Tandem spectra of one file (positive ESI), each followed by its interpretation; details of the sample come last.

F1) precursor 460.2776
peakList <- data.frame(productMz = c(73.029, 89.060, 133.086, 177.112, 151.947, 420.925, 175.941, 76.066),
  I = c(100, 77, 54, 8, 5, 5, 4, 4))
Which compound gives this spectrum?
Likely formula C19H38O11 ([M+NH4]+, ion C19H42NO11+). It comes off at 1450 s.
Chance of each structure for C19H38O11 [M+NH4]+: O=COCCOCCOCCOCCOCCOCCOCCOCCOCCO (in silico) (21%) | other (79%)
Fragment ions: 133.086 C6H13O3+ | 89.060 C4H9O2+ | 73.029 C3H5O2+

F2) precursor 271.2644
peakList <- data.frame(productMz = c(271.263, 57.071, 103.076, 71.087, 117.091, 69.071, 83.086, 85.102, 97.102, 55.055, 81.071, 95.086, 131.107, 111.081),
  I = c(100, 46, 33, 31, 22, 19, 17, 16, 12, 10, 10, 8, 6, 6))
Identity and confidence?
Likely formula C17H34O2 ([M+H]+, ion C17H35O2+). It comes off at 1451 s.
Chance of each structure for C17H34O2 [M+H]+: Methyl hexadecanoate, CCCCCCCCCCCCCCCC(=O)OC (38%) | other (62%)
Fragment ions: 271.263 C17H35O2+ (precursor) | 131.107 C7H15O2+ loss of C10H20 | 117.091 C6H13O2+ loss of C11H22 | 111.081 C7H11O+ loss of C10H24O | 103.076 C5H11O2+ loss of C12H24 | 97.102 C7H13+ loss of C10H22O2 | 95.086 C7H11+ loss of C10H24O2 | 85.102 C6H13+ loss of C11H22O2 | 83.086 C6H11+ loss of C11H24O2 | 81.071 C6H9+ loss of C11H26O2 | 71.087 C5H11+ | 69.071 C5H9+ | 57.071 C4H9+ | 55.055 C4H7+

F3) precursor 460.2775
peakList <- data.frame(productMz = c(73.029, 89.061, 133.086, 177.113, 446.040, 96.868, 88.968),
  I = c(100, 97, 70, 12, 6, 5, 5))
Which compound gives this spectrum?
Likely formula C19H38O11 ([M+NH4]+, ion C19H42NO11+). It comes off at 1451 s.
Chance of each structure for C19H38O11 [M+NH4]+: O=COCCOCCOCCOCCOCCOCCOCCOCCOCCO (in silico) (21%) | other (79%)
Fragment ions: 177.113 C8H17O4+ | 133.086 C6H13O3+ | 89.061 C4H9O2+ | 73.029 C3H5O2+

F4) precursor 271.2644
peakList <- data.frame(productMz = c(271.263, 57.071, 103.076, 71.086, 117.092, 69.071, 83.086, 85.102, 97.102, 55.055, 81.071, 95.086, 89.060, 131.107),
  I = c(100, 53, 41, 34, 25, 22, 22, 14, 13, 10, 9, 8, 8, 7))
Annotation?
Likely formula C17H34O2 ([M+H]+, ion C17H35O2+). It comes off at 1454 s.
Chance of each structure for C17H34O2 [M+H]+: Methyl hexadecanoate, CCCCCCCCCCCCCCCC(=O)OC (38%) | other (62%)
Fragment ions: 271.263 C17H35O2+ (precursor) | 131.107 C7H15O2+ loss of C10H20 | 117.092 C6H13O2+ loss of C11H22 | 103.076 C5H11O2+ loss of C12H24 | 97.102 C7H13+ loss of C10H22O2 | 95.086 C7H11+ loss of C10H24O2 | 85.102 C6H13+ loss of C11H22O2 | 83.086 C6H11+ loss of C11H24O2 | 81.071 C6H9+ loss of C11H26O2 | 71.086 C5H11+ | 69.071 C5H9+ | 57.071 C4H9+ | 55.055 C4H7+

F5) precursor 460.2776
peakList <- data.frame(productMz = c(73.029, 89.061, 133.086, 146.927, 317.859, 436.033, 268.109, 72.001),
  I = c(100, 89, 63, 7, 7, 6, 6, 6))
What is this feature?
Likely formula C19H38O11 ([M+NH4]+, ion C19H42NO11+). It comes off at 1455 s.
Chance of each structure for C19H38O11 [M+NH4]+: O=COCCOCCOCCOCCOCCOCCOCCOCCOCCO (in silico) (21%) | other (79%)
Fragment ions: 133.086 C6H13O3+ | 89.061 C4H9O2+ | 73.029 C3H5O2+

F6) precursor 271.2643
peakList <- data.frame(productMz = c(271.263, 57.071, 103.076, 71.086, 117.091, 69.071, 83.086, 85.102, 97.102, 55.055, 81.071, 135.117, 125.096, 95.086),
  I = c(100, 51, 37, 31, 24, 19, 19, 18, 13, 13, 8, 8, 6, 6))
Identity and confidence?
Likely formula C17H34O2 ([M+H]+, ion C17H35O2+). It comes off at 1457 s.
Chance of each structure for C17H34O2 [M+H]+: Methyl hexadecanoate, CCCCCCCCCCCCCCCC(=O)OC (38%) | other (62%)
Fragment ions: 271.263 C17H35O2+ (precursor) | 135.117 C10H15+ loss of C7H20O2 | 125.096 C8H13O+ loss of C9H22O | 117.091 C6H13O2+ loss of C11H22 | 103.076 C5H11O2+ loss of C12H24 | 97.102 C7H13+ loss of C10H22O2 | 95.086 C7H11+ loss of C10H24O2 | 85.102 C6H13+ loss of C11H22O2 | 83.086 C6H11+ loss of C11H24O2 | 81.071 C6H9+ loss of C11H26O2 | 71.086 C5H11+ | 69.071 C5H9+ | 57.071 C4H9+ | 55.055 C4H7+

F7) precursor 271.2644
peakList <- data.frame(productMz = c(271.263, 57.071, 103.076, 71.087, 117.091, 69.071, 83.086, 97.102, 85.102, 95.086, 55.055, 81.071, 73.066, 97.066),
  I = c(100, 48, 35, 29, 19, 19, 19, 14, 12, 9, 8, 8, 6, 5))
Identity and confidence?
Likely formula C17H34O2 ([M+H]+, ion C17H35O2+). It comes off at 1460 s.
Chance of each structure for C17H34O2 [M+H]+: Methyl hexadecanoate, CCCCCCCCCCCCCCCC(=O)OC (38%) | other (62%)
Fragment ions: 271.263 C17H35O2+ (precursor) | 117.091 C6H13O2+ loss of C11H22 | 103.076 C5H11O2+ loss of C12H24 | 97.102 C7H13+ loss of C10H22O2 | 97.066 C6H9O+ loss of C11H26O | 95.086 C7H11+ loss of C10H24O2 | 85.102 C6H13+ loss of C11H22O2 | 83.086 C6H11+ loss of C11H24O2 | 81.071 C6H9+ loss of C11H26O2 | 73.066 C4H9O+ loss of C13H26O | 71.087 C5H11+ | 69.071 C5H9+ | 57.071 C4H9+ | 55.055 C4H7+

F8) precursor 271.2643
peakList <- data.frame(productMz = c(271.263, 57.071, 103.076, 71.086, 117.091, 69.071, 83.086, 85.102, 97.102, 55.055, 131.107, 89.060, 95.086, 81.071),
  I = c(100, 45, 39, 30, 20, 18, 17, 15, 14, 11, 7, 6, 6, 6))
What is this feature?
Likely formula C17H34O2 ([M+H]+, ion C17H35O2+). It comes off at 1465 s.
Chance of each structure for C17H34O2 [M+H]+: Methyl hexadecanoate, CCCCCCCCCCCCCCCC(=O)OC (38%) | other (62%)
Fragment ions: 271.263 C17H35O2+ (precursor) | 131.107 C7H15O2+ loss of C10H20 | 117.091 C6H13O2+ loss of C11H22 | 103.076 C5H11O2+ loss of C12H24 | 97.102 C7H13+ loss of C10H22O2 | 95.086 C7H11+ loss of C10H24O2 | 85.102 C6H13+ loss of C11H22O2 | 83.086 C6H11+ loss of C11H24O2 | 81.071 C6H9+ loss of C11H26O2 | 71.086 C5H11+ | 69.071 C5H9+ | 57.071 C4H9+ | 55.055 C4H7+

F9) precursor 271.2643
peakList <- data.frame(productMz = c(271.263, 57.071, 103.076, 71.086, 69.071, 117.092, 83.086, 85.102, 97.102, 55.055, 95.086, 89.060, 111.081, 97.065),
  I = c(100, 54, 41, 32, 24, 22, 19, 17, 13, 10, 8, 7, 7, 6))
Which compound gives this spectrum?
Likely formula C17H34O2 ([M+H]+, ion C17H35O2+). It comes off at 1466 s.
Chance of each structure for C17H34O2 [M+H]+: Methyl hexadecanoate, CCCCCCCCCCCCCCCC(=O)OC (38%) | other (62%)
Fragment ions: 271.263 C17H35O2+ (precursor) | 117.092 C6H13O2+ loss of C11H22 | 111.081 C7H11O+ loss of C10H24O | 103.076 C5H11O2+ loss of C12H24 | 97.102 C7H13+ loss of C10H22O2 | 97.065 C6H9O+ loss of C11H26O | 95.086 C7H11+ loss of C10H24O2 | 85.102 C6H13+ loss of C11H22O2 | 83.086 C6H11+ loss of C11H24O2 | 71.086 C5H11+ | 69.071 C5H9+ | 57.071 C4H9+ | 55.055 C4H7+

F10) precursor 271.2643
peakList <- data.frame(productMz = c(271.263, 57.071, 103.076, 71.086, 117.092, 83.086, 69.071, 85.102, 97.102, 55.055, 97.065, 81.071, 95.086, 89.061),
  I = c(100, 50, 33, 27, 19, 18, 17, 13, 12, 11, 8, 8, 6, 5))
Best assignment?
Likely formula C17H34O2 ([M+H]+, ion C17H35O2+). It comes off at 1468 s.
Chance of each structure for C17H34O2 [M+H]+: Methyl hexadecanoate, CCCCCCCCCCCCCCCC(=O)OC (38%) | other (62%)
Fragment ions: 271.263 C17H35O2+ (precursor) | 117.092 C6H13O2+ loss of C11H22 | 103.076 C5H11O2+ loss of C12H24 | 97.102 C7H13+ loss of C10H22O2 | 97.065 C6H9O+ loss of C11H26O | 95.086 C7H11+ loss of C10H24O2 | 85.102 C6H13+ loss of C11H22O2 | 83.086 C6H11+ loss of C11H24O2 | 81.071 C6H9+ loss of C11H26O2 | 71.086 C5H11+ | 69.071 C5H9+ | 57.071 C4H9+ | 55.055 C4H7+

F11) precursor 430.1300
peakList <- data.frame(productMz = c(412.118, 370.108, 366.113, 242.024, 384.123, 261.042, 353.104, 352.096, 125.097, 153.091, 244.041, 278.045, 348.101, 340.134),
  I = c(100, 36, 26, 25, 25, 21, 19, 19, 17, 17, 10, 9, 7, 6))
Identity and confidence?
Formula only (level 4): C18H16FN7O5, [M+H]+. It comes off at 1468 s.
Fragment ions: 412.118 C18H15FN7O4+ loss of H2O | 384.123 C17H15FN7O3+ loss of CH2O2 | 370.108 C16H13FN7O3+ loss of C2H4O2 | 366.113 C17H13FN7O2+ loss of CH2O2 + H2O | 353.104 C16H12FN7O2+• | 348.101 C16H15FN3O5+ loss of C2H2N4 | 340.134 C16H15FN7O+ loss of C2H2O4 | 278.045 C9H5FN7O3+ loss of C9H12O2 | 153.091 C9H13O2+ | 125.097 C8H13O+

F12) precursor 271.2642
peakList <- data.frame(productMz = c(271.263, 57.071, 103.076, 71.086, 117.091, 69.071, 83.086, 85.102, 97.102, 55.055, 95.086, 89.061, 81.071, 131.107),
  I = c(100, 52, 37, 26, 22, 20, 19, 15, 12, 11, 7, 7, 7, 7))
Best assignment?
Likely formula C17H34O2 ([M+H]+, ion C17H35O2+). It comes off at 1469 s.
Chance of each structure for C17H34O2 [M+H]+: Methyl hexadecanoate, CCCCCCCCCCCCCCCC(=O)OC (38%) | other (62%)
Fragment ions: 271.263 C17H35O2+ (precursor) | 131.107 C7H15O2+ loss of C10H20 | 117.091 C6H13O2+ loss of C11H22 | 103.076 C5H11O2+ loss of C12H24 | 97.102 C7H13+ loss of C10H22O2 | 95.086 C7H11+ loss of C10H24O2 | 85.102 C6H13+ loss of C11H22O2 | 83.086 C6H11+ loss of C11H24O2 | 81.071 C6H9+ loss of C11H26O2 | 71.086 C5H11+ | 69.071 C5H9+ | 57.071 C4H9+ | 55.055 C4H7+

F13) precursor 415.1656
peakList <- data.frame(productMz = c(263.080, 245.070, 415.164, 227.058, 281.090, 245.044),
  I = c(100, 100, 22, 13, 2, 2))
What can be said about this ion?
Not annotated. It comes off at 1470 s.

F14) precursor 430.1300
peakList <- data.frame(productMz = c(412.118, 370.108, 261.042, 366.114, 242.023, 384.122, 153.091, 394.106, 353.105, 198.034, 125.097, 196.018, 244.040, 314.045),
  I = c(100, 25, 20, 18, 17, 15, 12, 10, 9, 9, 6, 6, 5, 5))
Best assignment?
Level 4: C18H16FN7O5 | [M+H]+. It comes off at 1470 s.
Fragment ions: 412.118 C18H15FN7O4+ loss of H2O | 370.108 C16H13FN7O3+ loss of C2H4O2 | 366.114 C17H13FN7O2+ loss of CH2O2 + H2O | 153.091 C9H13O2+ | 125.097 C8H13O+

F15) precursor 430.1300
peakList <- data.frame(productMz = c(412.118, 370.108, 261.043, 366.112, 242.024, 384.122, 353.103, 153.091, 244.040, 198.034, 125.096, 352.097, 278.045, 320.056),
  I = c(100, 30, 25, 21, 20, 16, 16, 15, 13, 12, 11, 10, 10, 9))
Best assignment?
Formula only (level 4): C18H16FN7O5, [M+H]+. It comes off at 1471 s.
Fragment ions: 412.118 C18H15FN7O4+ loss of H2O | 370.108 C16H13FN7O3+ loss of C2H4O2 | 366.112 C17H13FN7O2+ loss of CH2O2 + H2O | 353.103 C13H14FN6O5+ loss of C5H3N | 352.097 C16H11FN7O2+ loss of C2H6O3 | 320.056 C11H7FN7O4+ loss of C7H10O | 278.045 C9H5FN7O3+ loss of C9H12O2 | 125.096 C8H13O+

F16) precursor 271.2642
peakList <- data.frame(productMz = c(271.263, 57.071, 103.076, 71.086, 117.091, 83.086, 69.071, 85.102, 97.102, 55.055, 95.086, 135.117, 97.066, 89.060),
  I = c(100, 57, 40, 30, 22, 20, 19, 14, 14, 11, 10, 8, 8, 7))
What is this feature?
Likely formula C17H34O2 ([M+H]+, ion C17H35O2+). It comes off at 1474 s.
Chance of each structure for C17H34O2 [M+H]+: Methyl hexadecanoate, CCCCCCCCCCCCCCCC(=O)OC (38%) | other (62%)
Fragment ions: 271.263 C17H35O2+ (precursor) | 135.117 C10H15+ loss of C7H20O2 | 117.091 C6H13O2+ loss of C11H22 | 103.076 C5H11O2+ loss of C12H24 | 97.102 C7H13+ loss of C10H22O2 | 97.066 C6H9O+ loss of C11H26O | 95.086 C7H11+ loss of C10H24O2 | 85.102 C6H13+ loss of C11H22O2 | 83.086 C6H11+ loss of C11H24O2 | 71.086 C5H11+ | 69.071 C5H9+ | 57.071 C4H9+ | 55.055 C4H7+

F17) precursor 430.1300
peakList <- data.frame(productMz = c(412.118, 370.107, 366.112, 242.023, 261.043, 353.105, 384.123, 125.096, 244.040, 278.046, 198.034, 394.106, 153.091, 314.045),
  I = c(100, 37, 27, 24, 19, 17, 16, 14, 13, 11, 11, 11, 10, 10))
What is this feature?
C18H17FN7O5+ fits the precursor and fragments; [M+H]+ of C18H16FN7O5. Structure not assigned. It comes off at 1474 s.
Fragment ions: 412.118 C18H15FN7O4+ loss of H2O | 384.123 C17H15FN7O3+ loss of CH2O2 | 370.107 C16H13FN7O3+ loss of C2H4O2 | 366.112 C17H13FN7O2+ loss of CH2O2 + H2O | 353.105 C16H12FN7O2+• | 125.096 C8H13O+

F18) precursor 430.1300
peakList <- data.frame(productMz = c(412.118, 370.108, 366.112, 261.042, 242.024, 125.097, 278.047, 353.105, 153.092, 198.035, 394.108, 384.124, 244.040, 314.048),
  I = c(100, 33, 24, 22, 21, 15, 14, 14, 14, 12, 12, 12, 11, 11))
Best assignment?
Formula only (level 4): C18H16FN7O5, [M+H]+. It comes off at 1476 s.
Fragment ions: 412.118 C18H15FN7O4+ loss of H2O | 394.108 C18H13FN7O3+ loss of 2 H2O | 384.124 C17H15FN7O3+ loss of CH2O2 | 370.108 C16H13FN7O3+ loss of C2H4O2 | 366.112 C17H13FN7O2+ loss of CH2O2 + H2O | 153.092 C9H13O2+ | 125.097 C8H13O+

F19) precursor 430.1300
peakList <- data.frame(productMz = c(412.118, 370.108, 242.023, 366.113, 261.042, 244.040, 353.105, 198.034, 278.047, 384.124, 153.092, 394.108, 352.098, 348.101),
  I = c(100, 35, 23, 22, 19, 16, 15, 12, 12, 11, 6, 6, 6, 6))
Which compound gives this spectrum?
Best formula C18H16FN7O5 as [M+H]+; not identified further. It comes off at 1477 s.
Fragment ions: 412.118 C18H15FN7O4+ loss of H2O | 394.108 C18H13FN7O3+ loss of 2 H2O | 384.124 C17H15FN7O3+ loss of CH2O2 | 370.108 C16H13FN7O3+ loss of C2H4O2 | 366.113 C17H13FN7O2+ loss of CH2O2 + H2O | 352.098 C16H11FN7O2+ loss of C2H6O3 | 153.092 C9H13O2+

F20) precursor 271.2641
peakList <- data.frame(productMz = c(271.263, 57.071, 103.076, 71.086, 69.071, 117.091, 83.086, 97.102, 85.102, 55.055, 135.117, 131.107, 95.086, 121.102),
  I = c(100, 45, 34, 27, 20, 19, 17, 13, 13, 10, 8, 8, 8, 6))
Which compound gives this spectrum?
Likely formula C17H34O2 ([M+H]+, ion C17H35O2+). It comes off at 1479 s.
Chance of each structure for C17H34O2 [M+H]+: Methyl hexadecanoate, CCCCCCCCCCCCCCCC(=O)OC (38%) | other (62%)
Fragment ions: 271.263 C17H35O2+ (precursor) | 135.117 C10H15+ loss of C7H20O2 | 131.107 C7H15O2+ loss of C10H20 | 121.102 C9H13+ loss of C8H22O2 | 117.091 C6H13O2+ loss of C11H22 | 103.076 C5H11O2+ loss of C12H24 | 97.102 C7H13+ loss of C10H22O2 | 95.086 C7H11+ loss of C10H24O2 | 85.102 C6H13+ loss of C11H22O2 | 83.086 C6H11+ loss of C11H24O2 | 71.086 C5H11+ | 69.071 C5H9+ | 57.071 C4H9+ | 55.055 C4H7+

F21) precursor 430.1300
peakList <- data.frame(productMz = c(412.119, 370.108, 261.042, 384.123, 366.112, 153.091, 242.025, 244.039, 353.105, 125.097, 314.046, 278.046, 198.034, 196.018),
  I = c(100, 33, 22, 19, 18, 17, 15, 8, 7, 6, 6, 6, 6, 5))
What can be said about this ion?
Ion C18H17FN7O5+; neutral C18H16FN7O5, RDBE 14; structure open. It comes off at 1479 s.
Fragment ions: 412.119 C18H15FN7O4+ loss of H2O | 384.123 C17H15FN7O3+ loss of CH2O2 | 370.108 C16H13FN7O3+ loss of C2H4O2 | 366.112 C17H13FN7O2+ loss of CH2O2 + H2O | 125.097 C8H13O+

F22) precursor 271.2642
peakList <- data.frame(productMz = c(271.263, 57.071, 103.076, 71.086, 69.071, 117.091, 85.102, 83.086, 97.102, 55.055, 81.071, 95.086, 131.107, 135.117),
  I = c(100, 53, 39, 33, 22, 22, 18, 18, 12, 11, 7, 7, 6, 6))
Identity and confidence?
Likely formula C17H34O2 ([M+H]+, ion C17H35O2+). It comes off at 1480 s.
Chance of each structure for C17H34O2 [M+H]+: Methyl hexadecanoate, CCCCCCCCCCCCCCCC(=O)OC (38%) | other (62%)
Fragment ions: 271.263 C17H35O2+ (precursor) | 135.117 C10H15+ loss of C7H20O2 | 131.107 C7H15O2+ loss of C10H20 | 117.091 C6H13O2+ loss of C11H22 | 103.076 C5H11O2+ loss of C12H24 | 97.102 C7H13+ loss of C10H22O2 | 95.086 C7H11+ loss of C10H24O2 | 85.102 C6H13+ loss of C11H22O2 | 83.086 C6H11+ loss of C11H24O2 | 81.071 C6H9+ loss of C11H26O2 | 71.086 C5H11+ | 69.071 C5H9+ | 57.071 C4H9+ | 55.055 C4H7+

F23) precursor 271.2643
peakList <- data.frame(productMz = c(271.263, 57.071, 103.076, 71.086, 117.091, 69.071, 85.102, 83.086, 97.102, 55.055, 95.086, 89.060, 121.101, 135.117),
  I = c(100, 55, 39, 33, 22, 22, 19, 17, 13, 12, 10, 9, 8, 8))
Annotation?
Likely formula C17H34O2 ([M+H]+, ion C17H35O2+). It comes off at 1485 s.
Chance of each structure for C17H34O2 [M+H]+: Methyl hexadecanoate, CCCCCCCCCCCCCCCC(=O)OC (38%) | other (62%)
Fragment ions: 271.263 C17H35O2+ (precursor) | 135.117 C10H15+ loss of C7H20O2 | 121.101 C9H13+ loss of C8H22O2 | 117.091 C6H13O2+ loss of C11H22 | 103.076 C5H11O2+ loss of C12H24 | 97.102 C7H13+ loss of C10H22O2 | 95.086 C7H11+ loss of C10H24O2 | 85.102 C6H13+ loss of C11H22O2 | 83.086 C6H11+ loss of C11H24O2 | 71.086 C5H11+ | 69.071 C5H9+ | 57.071 C4H9+ | 55.055 C4H7+

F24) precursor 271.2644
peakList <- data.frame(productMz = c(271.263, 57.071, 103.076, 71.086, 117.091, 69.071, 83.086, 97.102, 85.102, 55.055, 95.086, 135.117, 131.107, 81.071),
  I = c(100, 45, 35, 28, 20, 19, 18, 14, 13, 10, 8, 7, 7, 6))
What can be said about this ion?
Likely formula C17H34O2 ([M+H]+, ion C17H35O2+). It comes off at 1486 s.
Chance of each structure for C17H34O2 [M+H]+: Methyl hexadecanoate, CCCCCCCCCCCCCCCC(=O)OC (38%) | other (62%)
Fragment ions: 271.263 C17H35O2+ (precursor) | 135.117 C10H15+ loss of C7H20O2 | 131.107 C7H15O2+ loss of C10H20 | 117.091 C6H13O2+ loss of C11H22 | 103.076 C5H11O2+ loss of C12H24 | 97.102 C7H13+ loss of C10H22O2 | 95.086 C7H11+ loss of C10H24O2 | 85.102 C6H13+ loss of C11H22O2 | 83.086 C6H11+ loss of C11H24O2 | 81.071 C6H9+ loss of C11H26O2 | 71.086 C5H11+ | 69.071 C5H9+ | 57.071 C4H9+ | 55.055 C4H7+

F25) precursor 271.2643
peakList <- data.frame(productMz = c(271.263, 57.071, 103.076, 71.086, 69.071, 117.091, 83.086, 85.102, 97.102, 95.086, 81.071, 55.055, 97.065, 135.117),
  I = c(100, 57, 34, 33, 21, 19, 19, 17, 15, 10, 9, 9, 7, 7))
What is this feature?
Likely formula C17H34O2 ([M+H]+, ion C17H35O2+). Likely class: Fatty Acyls. It comes off at 1489 s.
Chance of each structure for C17H34O2 [M+H]+: Methyl hexadecanoate, CCCCCCCCCCCCCCCC(=O)OC (38%) | other (62%)
Fragment ions: 271.263 C17H35O2+ (precursor) | 135.117 C10H15+ loss of C7H20O2 | 117.091 C6H13O2+ loss of C11H22 | 103.076 C5H11O2+ loss of C12H24 | 97.102 C7H13+ loss of C10H22O2 | 97.065 C6H9O+ loss of C11H26O | 95.086 C7H11+ loss of C10H24O2 | 85.102 C6H13+ loss of C11H22O2 | 83.086 C6H11+ loss of C11H24O2 | 81.071 C6H9+ loss of C11H26O2 | 71.086 C5H11+ | 69.071 C5H9+ | 57.071 C4H9+ | 55.055 C4H7+

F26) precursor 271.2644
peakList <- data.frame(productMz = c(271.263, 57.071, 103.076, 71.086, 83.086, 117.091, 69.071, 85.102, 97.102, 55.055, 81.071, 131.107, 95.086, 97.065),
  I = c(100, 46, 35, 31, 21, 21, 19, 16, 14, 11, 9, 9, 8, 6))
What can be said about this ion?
Likely formula C17H34O2 ([M+H]+, ion C17H35O2+). It comes off at 1492 s.
Chance of each structure for C17H34O2 [M+H]+: Methyl hexadecanoate, CCCCCCCCCCCCCCCC(=O)OC (38%) | other (62%)
Fragment ions: 271.263 C17H35O2+ (precursor) | 131.107 C7H15O2+ loss of C10H20 | 117.091 C6H13O2+ loss of C11H22 | 103.076 C5H11O2+ loss of C12H24 | 97.102 C7H13+ loss of C10H22O2 | 97.065 C6H9O+ loss of C11H26O | 95.086 C7H11+ loss of C10H24O2 | 85.102 C6H13+ loss of C11H22O2 | 83.086 C6H11+ loss of C11H24O2 | 81.071 C6H9+ loss of C11H26O2 | 71.086 C5H11+ | 69.071 C5H9+ | 57.071 C4H9+ | 55.055 C4H7+

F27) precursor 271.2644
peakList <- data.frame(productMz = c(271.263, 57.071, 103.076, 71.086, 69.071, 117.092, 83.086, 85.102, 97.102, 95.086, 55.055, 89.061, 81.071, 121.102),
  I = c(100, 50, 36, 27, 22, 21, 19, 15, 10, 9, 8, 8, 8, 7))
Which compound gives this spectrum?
Likely formula C17H34O2 ([M+H]+, ion C17H35O2+). It comes off at 1494 s.
Chance of each structure for C17H34O2 [M+H]+: Methyl hexadecanoate, CCCCCCCCCCCCCCCC(=O)OC (38%) | other (62%)
Fragment ions: 271.263 C17H35O2+ (precursor) | 121.102 C9H13+ loss of C8H22O2 | 117.092 C6H13O2+ loss of C11H22 | 103.076 C5H11O2+ loss of C12H24 | 97.102 C7H13+ loss of C10H22O2 | 95.086 C7H11+ loss of C10H24O2 | 85.102 C6H13+ loss of C11H22O2 | 83.086 C6H11+ loss of C11H24O2 | 81.071 C6H9+ loss of C11H26O2 | 71.086 C5H11+ | 69.071 C5H9+ | 57.071 C4H9+ | 55.055 C4H7+

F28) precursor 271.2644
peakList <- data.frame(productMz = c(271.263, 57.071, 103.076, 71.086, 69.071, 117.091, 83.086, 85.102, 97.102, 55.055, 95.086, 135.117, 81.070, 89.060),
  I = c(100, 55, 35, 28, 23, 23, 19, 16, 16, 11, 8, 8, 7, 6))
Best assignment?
Likely formula C17H34O2 ([M+H]+, ion C17H35O2+). It comes off at 1495 s.
Chance of each structure for C17H34O2 [M+H]+: Methyl hexadecanoate, CCCCCCCCCCCCCCCC(=O)OC (38%) | other (62%)
Fragment ions: 271.263 C17H35O2+ (precursor) | 135.117 C10H15+ loss of C7H20O2 | 117.091 C6H13O2+ loss of C11H22 | 103.076 C5H11O2+ loss of C12H24 | 97.102 C7H13+ loss of C10H22O2 | 95.086 C7H11+ loss of C10H24O2 | 85.102 C6H13+ loss of C11H22O2 | 83.086 C6H11+ loss of C11H24O2 | 81.070 C6H9+ loss of C11H26O2 | 71.086 C5H11+ | 69.071 C5H9+ | 57.071 C4H9+ | 55.055 C4H7+

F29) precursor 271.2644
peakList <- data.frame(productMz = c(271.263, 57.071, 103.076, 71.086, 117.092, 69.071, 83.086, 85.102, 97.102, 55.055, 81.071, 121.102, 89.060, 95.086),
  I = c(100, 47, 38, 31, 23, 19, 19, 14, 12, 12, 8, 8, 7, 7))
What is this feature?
Likely formula C17H34O2 ([M+H]+, ion C17H35O2+). Likely class: Fatty Acyls. It comes off at 1497 s.
Chance of each structure for C17H34O2 [M+H]+: Methyl hexadecanoate, CCCCCCCCCCCCCCCC(=O)OC (38%) | other (62%)
Fragment ions: 271.263 C17H35O2+ (precursor) | 121.102 C9H13+ loss of C8H22O2 | 117.092 C6H13O2+ loss of C11H22 | 103.076 C5H11O2+ loss of C12H24 | 97.102 C7H13+ loss of C10H22O2 | 95.086 C7H11+ loss of C10H24O2 | 85.102 C6H13+ loss of C11H22O2 | 83.086 C6H11+ loss of C11H24O2 | 81.071 C6H9+ loss of C11H26O2 | 71.086 C5H11+ | 69.071 C5H9+ | 57.071 C4H9+ | 55.055 C4H7+

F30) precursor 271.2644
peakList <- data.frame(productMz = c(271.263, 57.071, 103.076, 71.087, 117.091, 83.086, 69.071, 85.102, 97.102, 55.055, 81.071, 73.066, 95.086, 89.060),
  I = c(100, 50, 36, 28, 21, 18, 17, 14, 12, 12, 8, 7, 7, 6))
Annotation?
Likely formula C17H34O2 ([M+H]+, ion C17H35O2+). Likely class: Fatty Acyls. It comes off at 1498 s.
Chance of each structure for C17H34O2 [M+H]+: Methyl hexadecanoate, CCCCCCCCCCCCCCCC(=O)OC (38%) | other (62%)
Fragment ions: 271.263 C17H35O2+ (precursor) | 117.091 C6H13O2+ loss of C11H22 | 103.076 C5H11O2+ loss of C12H24 | 97.102 C7H13+ loss of C10H22O2 | 95.086 C7H11+ loss of C10H24O2 | 85.102 C6H13+ loss of C11H22O2 | 83.086 C6H11+ loss of C11H24O2 | 81.071 C6H9+ loss of C11H26O2 | 73.066 C4H9O+ loss of C13H26O | 71.087 C5H11+ | 69.071 C5H9+ | 57.071 C4H9+ | 55.055 C4H7+

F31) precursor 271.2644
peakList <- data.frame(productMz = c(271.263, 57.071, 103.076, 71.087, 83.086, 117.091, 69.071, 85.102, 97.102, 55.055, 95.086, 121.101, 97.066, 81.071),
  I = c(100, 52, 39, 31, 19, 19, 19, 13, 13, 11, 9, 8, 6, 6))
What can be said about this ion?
Likely formula C17H34O2 ([M+H]+, ion C17H35O2+). It comes off at 1500 s.
Chance of each structure for C17H34O2 [M+H]+: Methyl hexadecanoate, CCCCCCCCCCCCCCCC(=O)OC (38%) | other (62%)
Fragment ions: 271.263 C17H35O2+ (precursor) | 121.101 C9H13+ loss of C8H22O2 | 117.091 C6H13O2+ loss of C11H22 | 103.076 C5H11O2+ loss of C12H24 | 97.102 C7H13+ loss of C10H22O2 | 97.066 C6H9O+ loss of C11H26O | 95.086 C7H11+ loss of C10H24O2 | 85.102 C6H13+ loss of C11H22O2 | 83.086 C6H11+ loss of C11H24O2 | 81.071 C6H9+ loss of C11H26O2 | 71.087 C5H11+ | 69.071 C5H9+ | 57.071 C4H9+ | 55.055 C4H7+

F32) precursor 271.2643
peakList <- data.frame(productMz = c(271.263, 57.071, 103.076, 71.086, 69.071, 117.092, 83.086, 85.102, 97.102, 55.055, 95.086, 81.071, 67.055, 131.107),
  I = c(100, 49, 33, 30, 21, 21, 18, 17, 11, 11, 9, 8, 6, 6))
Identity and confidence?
Likely formula C17H34O2 ([M+H]+, ion C17H35O2+). It comes off at 1503 s.
Chance of each structure for C17H34O2 [M+H]+: Methyl hexadecanoate, CCCCCCCCCCCCCCCC(=O)OC (38%) | other (62%)
Fragment ions: 271.263 C17H35O2+ (precursor) | 131.107 C7H15O2+ loss of C10H20 | 117.092 C6H13O2+ loss of C11H22 | 103.076 C5H11O2+ loss of C12H24 | 97.102 C7H13+ loss of C10H22O2 | 95.086 C7H11+ loss of C10H24O2 | 85.102 C6H13+ loss of C11H22O2 | 83.086 C6H11+ loss of C11H24O2 | 81.071 C6H9+ loss of C11H26O2 | 71.086 C5H11+ | 69.071 C5H9+ | 67.055 C5H7+ | 57.071 C4H9+ | 55.055 C4H7+

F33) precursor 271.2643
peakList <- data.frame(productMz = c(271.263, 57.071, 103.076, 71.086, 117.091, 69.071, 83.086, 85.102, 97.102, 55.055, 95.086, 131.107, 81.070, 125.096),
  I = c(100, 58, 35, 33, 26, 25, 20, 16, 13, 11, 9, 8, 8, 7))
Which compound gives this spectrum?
Likely formula C17H34O2 ([M+H]+, ion C17H35O2+). It comes off at 1509 s.
Chance of each structure for C17H34O2 [M+H]+: Methyl hexadecanoate, CCCCCCCCCCCCCCCC(=O)OC (38%) | other (62%)
Fragment ions: 271.263 C17H35O2+ (precursor) | 131.107 C7H15O2+ loss of C10H20 | 125.096 C8H13O+ loss of C9H22O | 117.091 C6H13O2+ loss of C11H22 | 103.076 C5H11O2+ loss of C12H24 | 97.102 C7H13+ loss of C10H22O2 | 95.086 C7H11+ loss of C10H24O2 | 85.102 C6H13+ loss of C11H22O2 | 83.086 C6H11+ loss of C11H24O2 | 81.070 C6H9+ loss of C11H26O2 | 71.086 C5H11+ | 69.071 C5H9+ | 57.071 C4H9+ | 55.055 C4H7+

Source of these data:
Source: Streptomyces coelicolor
Acquired on: Diones UltiMate 3000
Preparation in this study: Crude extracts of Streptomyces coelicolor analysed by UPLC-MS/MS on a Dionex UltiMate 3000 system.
Study: Streptomyces data August 2019
